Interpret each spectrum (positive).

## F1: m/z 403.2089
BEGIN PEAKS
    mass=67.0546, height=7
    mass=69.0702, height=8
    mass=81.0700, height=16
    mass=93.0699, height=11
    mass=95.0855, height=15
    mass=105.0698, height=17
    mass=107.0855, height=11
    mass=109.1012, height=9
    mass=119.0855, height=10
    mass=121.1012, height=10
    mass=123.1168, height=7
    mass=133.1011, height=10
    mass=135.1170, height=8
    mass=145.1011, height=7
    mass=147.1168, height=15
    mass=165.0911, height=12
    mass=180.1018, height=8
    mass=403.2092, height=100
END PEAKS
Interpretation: Ion C21H32NaO6+, likely [M+Na]+ of C21H32O6; structure open. RT 5.3 min.
Peak assignments: m/z 67.0546 C5H7+; m/z 69.0702 C5H9+; m/z 81.0700 C6H9+; m/z 93.0699 C7H9+; m/z 95.0855 C7H11+; m/z 105.0698 C8H9+; m/z 107.0855 C8H11+; m/z 109.1012 C8H13+; m/z 119.0855 C9H11+; m/z 123.1168 C9H15+; m/z 133.1011 C10H13+; m/z 135.1170 C10H15+; m/z 145.1011 C11H13+; m/z 147.1168 C11H15+; m/z 165.0911 C10H13O2+; m/z 403.2092 precursor

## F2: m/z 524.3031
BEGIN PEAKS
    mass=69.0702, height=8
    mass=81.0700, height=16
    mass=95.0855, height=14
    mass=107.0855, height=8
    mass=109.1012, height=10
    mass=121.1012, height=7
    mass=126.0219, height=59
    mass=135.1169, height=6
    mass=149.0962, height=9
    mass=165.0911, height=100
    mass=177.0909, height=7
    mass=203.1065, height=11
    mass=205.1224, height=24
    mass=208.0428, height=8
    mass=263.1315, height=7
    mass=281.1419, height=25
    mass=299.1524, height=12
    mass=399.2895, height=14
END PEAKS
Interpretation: The ion is C28H46NO6S+. RT 5.3 min.
Peak assignments: m/z 69.0702 C5H9+; m/z 81.0700 C6H9+; m/z 95.0855 C7H11+; m/z 107.0855 C8H11+; m/z 109.1012 C8H13+; m/z 126.0219 C2H8NO3S+; m/z 135.1169 C10H15+; m/z 149.0962 C10H13O+; m/z 165.0911 C10H13O2+; m/z 177.0909 C11H13O2+; m/z 203.1065 C13H15O2+; m/z 205.1224 C13H17O2+; m/z 208.0428 C10H10NO2S+; m/z 263.1315 C12H23O4S+; m/z 281.1419 C12H25O5S+; m/z 299.1524 C12H27O6S+; m/z 399.2895 C26H39O3+

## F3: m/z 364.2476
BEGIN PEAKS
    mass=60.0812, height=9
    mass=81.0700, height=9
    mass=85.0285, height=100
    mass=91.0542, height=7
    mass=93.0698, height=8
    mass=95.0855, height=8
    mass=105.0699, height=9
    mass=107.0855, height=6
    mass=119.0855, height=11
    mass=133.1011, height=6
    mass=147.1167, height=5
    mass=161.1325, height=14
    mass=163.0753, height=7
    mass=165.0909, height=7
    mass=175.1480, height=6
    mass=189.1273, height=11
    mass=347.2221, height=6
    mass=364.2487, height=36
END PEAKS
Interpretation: The ion is C21H34NO4+. Likely class: Fatty Acyls. RT 5.3 min.
Peak assignments: m/z 60.0812 C3H10N+; m/z 81.0700 C6H9+; m/z 85.0285 C4H5O2+; m/z 91.0542 C7H7+; m/z 93.0698 C7H9+; m/z 95.0855 C7H11+; m/z 105.0699 C8H9+; m/z 107.0855 C8H11+; m/z 119.0855 C9H11+; m/z 133.1011 C10H13+; m/z 147.1167 C11H15+; m/z 161.1325 C12H17+; m/z 163.0753 C10H11O2+; m/z 165.0909 C10H13O2+; m/z 175.1480 C13H19+; m/z 189.1273 C13H17O+; m/z 347.2221 C21H31O4+; m/z 364.2487 precursor

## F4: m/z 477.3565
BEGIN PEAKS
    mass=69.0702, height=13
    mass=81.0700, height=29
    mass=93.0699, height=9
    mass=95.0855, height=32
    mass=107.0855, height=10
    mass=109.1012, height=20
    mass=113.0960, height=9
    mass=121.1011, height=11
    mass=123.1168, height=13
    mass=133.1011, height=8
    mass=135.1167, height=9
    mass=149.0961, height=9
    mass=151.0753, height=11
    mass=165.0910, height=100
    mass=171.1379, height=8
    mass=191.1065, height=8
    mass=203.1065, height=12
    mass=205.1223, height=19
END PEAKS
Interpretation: The ion is C29H49O5+. Likely class: Prenol lipids. RT 5.4 min.
Peak assignments: m/z 69.0702 C5H9+; m/z 81.0700 C6H9+; m/z 93.0699 C7H9+; m/z 95.0855 C7H11+; m/z 107.0855 C8H11+; m/z 109.1012 C8H13+; m/z 113.0960 C7H13O+; m/z 123.1168 C9H15+; m/z 133.1011 C10H13+; m/z 135.1167 C10H15+; m/z 149.0961 C10H13O+; m/z 151.0753 C9H11O2+; m/z 165.0910 C10H13O2+; m/z 171.1379 C10H19O2+; m/z 191.1065 C12H15O2+; m/z 203.1065 C13H15O2+; m/z 205.1223 C13H17O2+

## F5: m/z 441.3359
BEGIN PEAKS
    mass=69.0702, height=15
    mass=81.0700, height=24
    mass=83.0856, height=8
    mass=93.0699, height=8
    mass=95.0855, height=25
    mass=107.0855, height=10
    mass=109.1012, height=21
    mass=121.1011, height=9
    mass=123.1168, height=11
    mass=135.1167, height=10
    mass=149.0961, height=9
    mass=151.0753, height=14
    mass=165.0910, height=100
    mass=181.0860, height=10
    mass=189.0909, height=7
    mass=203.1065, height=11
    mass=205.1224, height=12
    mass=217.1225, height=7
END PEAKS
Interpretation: Ion C29H45O3+, likely [M+H]+ of C29H44O3; structure open. Likely class: Prenol lipids. RT 5.4 min.
Candidates for C29H44O3 [M+H]+, with the chance of each: Vatiquinone, CC(C)=CCCC(C)=CCCC(C)=CCCC(C)(O)CCC1=C(C)C(=O)C(C)=C(C)C1=O (41%); 13'-hydroxy-alpha-tocotrienol, CC(=CCCC(C)=CCCC(C)=CCCC1(C)CCc2c(C)c(O)c(C)c(C)c2O1)CO (13%); CC(C)=CCCC(C)=CCCC(C)=CCCC1(C)CCc2c(CO)c(O)c(C)c(C)c2O1 (6%); something else (40%)
Peak assignments: m/z 69.0702 C5H9+; m/z 81.0700 C6H9+; m/z 83.0856 C6H11+; m/z 93.0699 C7H9+; m/z 95.0855 C7H11+; m/z 107.0855 C8H11+; m/z 109.1012 C8H13+; m/z 123.1168 C9H15+; m/z 135.1167 C10H15+; m/z 149.0961 C10H13O+; m/z 151.0753 C9H11O2+; m/z 165.0910 C10H13O2+; m/z 181.0860 C10H13O3+; m/z 189.0909 C12H13O2+; m/z 203.1065 C13H15O2+; m/z 205.1224 C13H17O2+; m/z 217.1225 C14H17O2+

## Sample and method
Species: Homo sapiens
Mass spectrometer: Q Exactive
Study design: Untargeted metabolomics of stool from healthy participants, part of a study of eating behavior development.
Extract: ethanol-water (9:1)
Method: C18 RP-UHPLC, Q Exactive, positive mode
Clinical group: healthy
Material: stool
Data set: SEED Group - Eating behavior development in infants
Tags: Metabolomics
Accession: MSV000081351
